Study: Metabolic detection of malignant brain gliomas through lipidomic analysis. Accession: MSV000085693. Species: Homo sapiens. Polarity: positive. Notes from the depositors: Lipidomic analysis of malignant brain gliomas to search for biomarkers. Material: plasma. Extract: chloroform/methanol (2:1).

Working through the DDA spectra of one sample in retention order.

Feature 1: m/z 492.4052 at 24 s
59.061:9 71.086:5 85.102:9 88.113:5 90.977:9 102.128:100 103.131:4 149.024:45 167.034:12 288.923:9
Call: Main product ions: 167.034 C8H7O4+, 149.024 C8H5O3+, 85.102 C6H13+, 71.086 C5H11+. The ion is C30H54NO4+. Confidence 0.97.

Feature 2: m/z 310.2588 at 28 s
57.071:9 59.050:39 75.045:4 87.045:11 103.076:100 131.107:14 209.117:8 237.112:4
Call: Fragments: 131.107 C7H15O2+, 103.076 C5H11O2+, 87.045 C4H7O2+, 59.050 C3H7O+, 57.071 C4H9+. Likely formula C15H32O5 ([M+NH4]+, ion C15H36NO5+). Confidence 0.97.
Possible structures for C15H32O5 [M+NH4]+ (probability): CCCCOCCOCCOCOCCOCCCC (in silico) (0.19); none of these (0.81)

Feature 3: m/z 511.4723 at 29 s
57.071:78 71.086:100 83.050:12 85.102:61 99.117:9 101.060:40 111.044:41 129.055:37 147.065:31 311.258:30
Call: Peaks explained: 111.044 C6H7O2+, 85.102 C6H13+, 71.086 C5H11+, 57.071 C4H9+. The ion is C32H63O4+. Confidence 0.98.

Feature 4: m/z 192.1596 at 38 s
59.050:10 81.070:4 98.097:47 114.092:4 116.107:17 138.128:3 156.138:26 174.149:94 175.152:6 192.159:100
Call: Neutral losses: H2O (water) to 174.149, H4O2 (two waters) to 156.138. Neutral formula C9H21NO3 ([M+H]+); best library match Triisopropanolamine, SMILES CC(O)CN(CC(C)O)CC(C)O. Isomers are not excluded.

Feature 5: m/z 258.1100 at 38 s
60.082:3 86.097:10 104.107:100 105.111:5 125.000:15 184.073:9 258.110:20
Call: Characteristic ions: 104.107 choline. C8H21NO6P, seen as [M]+. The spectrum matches Glycero-3-phosphocholine, C[N+](C)(C)CCOP(=O)(O)OCC(O)CO (MSI level 2).

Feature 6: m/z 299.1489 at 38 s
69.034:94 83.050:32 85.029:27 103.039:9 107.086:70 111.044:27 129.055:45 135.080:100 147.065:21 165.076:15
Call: Fragment formulas: 135.080 C9H11O+, 69.034 C4H5O+. Likely formula C15H22O6 ([M+H]+, ion C15H23O6+). Confidence 0.98.
Possible structures for C15H22O6 [M+H]+ (probability): Cc1ccc(C2OCC(O)C(C(O)C(O)CO)O2)cc1C (0.14); Cc1ccc(C2OC(CO)C(O)C(C(O)CO)O2)cc1C (0.11); Cc1ccc(C2OCC(O)C(C(O)C(O)CO)O2)c(C)c1 (0.05); none of these (0.70)

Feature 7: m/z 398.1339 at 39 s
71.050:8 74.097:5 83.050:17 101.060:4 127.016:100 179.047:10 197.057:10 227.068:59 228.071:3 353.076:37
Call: Assigned ions: 353.076 C9H23O10P2+, 227.068 C7H16O6P+, 127.016 C2H8O4P+. Likely formula C11H26O10P2 ([M+NH4]+, ion C11H30NO10P2+). Confidence 0.92.
Possible structures for C11H26O10P2 [M+NH4]+ (probability): CCOP(=O)(OCC)OCC(CO)(CO)COP(=O)(OC)OC (in silico) (0.22); none of these (0.78)

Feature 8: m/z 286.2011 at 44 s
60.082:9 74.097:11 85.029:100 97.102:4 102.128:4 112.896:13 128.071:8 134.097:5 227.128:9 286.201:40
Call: Peaks explained: 227.128 C12H19O4+, 85.029 C4H5O2+, 74.097 C4H12N+, 60.082 C3H10N+. Fragments are those of a acylcarnitine. Mass fits CAR 8:1, C15H27NO4, as [M+H]+.

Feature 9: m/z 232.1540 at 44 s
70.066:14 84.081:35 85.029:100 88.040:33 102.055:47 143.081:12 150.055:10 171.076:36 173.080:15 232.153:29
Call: Peaks explained: 173.080 C8H13O4+, 102.055 C4H8NO2+, 88.040 C3H6NO2+, 85.029 C4H5O2+, 84.081 C5H10N+, 70.066 C4H8N+. [M+H]+ of CAR 4:0, C11H21NO4 (rule-based lipid annotation). Branching and the place of the chain on the backbone are not determined.

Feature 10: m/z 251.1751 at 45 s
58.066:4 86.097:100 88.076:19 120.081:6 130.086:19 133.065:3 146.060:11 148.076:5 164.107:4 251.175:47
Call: [M+H]+ of Lidocaine-N-Oxide (C14H22N2O2); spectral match. CC[N+]([O-])(CC)CC(=O)Nc1c(C)cccc1C

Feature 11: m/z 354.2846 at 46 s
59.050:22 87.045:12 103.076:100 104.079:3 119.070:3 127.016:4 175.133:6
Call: Peaks explained: 103.076 C5H11O2+, 59.050 C3H7O+. Likely formula C17H36O6 ([M+NH4]+, ion C17H40NO6+). Confidence 0.95.
Possible structures for C17H36O6 [M+NH4]+ (probability): CCCCOCCOCCOCOCCOCCOCCCC (0.42); none of these (0.58)

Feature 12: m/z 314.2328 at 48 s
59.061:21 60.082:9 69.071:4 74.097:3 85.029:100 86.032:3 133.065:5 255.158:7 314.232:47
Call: Main product ions: 255.158 C14H23O4+, 133.065 C9H9O+, 85.029 C4H5O2+, 60.082 C3H10N+. Fragments are those of a acylcarnitine. Mass fits CAR 10:1, C17H31NO4, as [M+H]+. Double-bond position and branching are not determined.

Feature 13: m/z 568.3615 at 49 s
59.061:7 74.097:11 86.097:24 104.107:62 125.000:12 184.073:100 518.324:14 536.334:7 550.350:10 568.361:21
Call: Fragments: 518.324 C26H49NO7P+, 184.073 C5H15NO4P+, 104.107 C5H14NO+, 86.097 C5H12N+. Likely formula C27H54NO9P ([M+H]+, ion C27H55NO9P+). Confidence 0.98.
Possible structures for C27H54NO9P [M+H]+ (probability): COC(=O)CCCCCCCCCCCCCCCCC(=O)OCC(O)COP(=O)([O-])OCC[N+](C)(C)C (in silico) (0.14); none of these (0.86)

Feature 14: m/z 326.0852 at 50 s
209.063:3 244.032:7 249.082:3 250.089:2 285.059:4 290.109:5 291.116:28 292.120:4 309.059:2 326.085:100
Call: Main product ions: 290.109 C18H13FN3+, 285.059 C16H11ClFN2+, 244.032 C14H8ClFN+. [M+H]+, C18H13ClFN3, Cc1ncc2n1-c1ccc(Cl)cc1C(c1ccccc1F)=NC2, Midazolam [level 2] Stereochemistry is not determined.

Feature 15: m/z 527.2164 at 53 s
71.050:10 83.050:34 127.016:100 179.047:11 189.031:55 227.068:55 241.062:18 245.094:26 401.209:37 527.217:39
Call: Fragments: 401.209 C20H34O6P+, 227.068 C7H16O6P+, 189.031 C7H10O4P+, 127.016 C2H8O4P+. Likely formula C22H40O10P2 ([M+H]+, ion C22H41O10P2+). Confidence 0.91.
Possible structures for C22H40O10P2 [M+H]+ (probability): COP(=O)(OC)OCC(CO)(CO)COP(=O)(OC)Oc1ccc(C(C)(C)C)cc1C(C)(C)C (in silico) (0.13); COP(=O)(OC)OCC(CO)(CO)COP(=O)(OC)Oc1c(C(C)(C)C)cccc1C(C)(C)C (in silico) (0.04); none of these (0.83)

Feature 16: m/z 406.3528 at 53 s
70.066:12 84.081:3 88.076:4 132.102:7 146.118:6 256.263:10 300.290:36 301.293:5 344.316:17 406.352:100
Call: Peaks explained: 344.316 C20H42NO3+, 300.290 C18H38NO2+, 256.263 C16H34NO+, 146.118 C7H16NO2+, 132.102 C6H14NO2+, 70.066 C4H8N+. The ion is C22H48NO5+. Likely class: Organonitrogen compounds. Confidence 0.98.

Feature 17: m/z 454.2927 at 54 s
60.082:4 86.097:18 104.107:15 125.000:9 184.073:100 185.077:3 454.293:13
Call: Fragments are those of a lysophosphatidylcholine. Mass fits LPC 13:0, C21H44NO7P, as [M+H]+.

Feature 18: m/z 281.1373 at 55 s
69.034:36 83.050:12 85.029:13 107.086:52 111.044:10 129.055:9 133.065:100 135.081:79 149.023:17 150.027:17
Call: Assigned ions: 135.081 C9H11O+, 133.065 C9H9O+, 107.086 C8H11+, 69.034 C4H5O+. The ion is C15H21O5+. Confidence 0.99.

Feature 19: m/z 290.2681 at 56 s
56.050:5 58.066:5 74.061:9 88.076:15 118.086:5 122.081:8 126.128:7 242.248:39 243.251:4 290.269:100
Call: Fragment formulas: 242.248 C15H32NO+, 122.081 C4H12NO3+, 88.076 C4H10NO+, 74.061 C3H8NO+. Likely formula C16H35NO3 ([M+H]+, ion C16H36NO3+). Confidence 0.90.
Possible structures for C16H35NO3 [M+H]+ (probability): N,N-bis(2-hydroxyethyl)dodecan-1-amine oxide, CCCCCCCCCCCC[N+]([O-])(CCO)CCO (0.49); none of these (0.51)

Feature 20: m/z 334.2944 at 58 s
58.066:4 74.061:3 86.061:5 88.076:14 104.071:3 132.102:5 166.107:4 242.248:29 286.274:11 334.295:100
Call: Fragment formulas: 242.248 C15H32NO+, 88.076 C4H10NO+. Likely formula C18H39NO4 ([M+H]+, ion C18H40NO4+). Confidence 0.91.
Possible structures for C18H39NO4 [M+H]+ (probability): CCCCCCCCCCCC[N+]([O-])(CCO)CCOCCO (in silico) (0.12); 3-[2,3-dihydroxypropyl(dodecyl)amino]propane-1,2-diol, CCCCCCCCCCCCN(CC(O)CO)CC(O)CO (0.11); none of these (0.77)
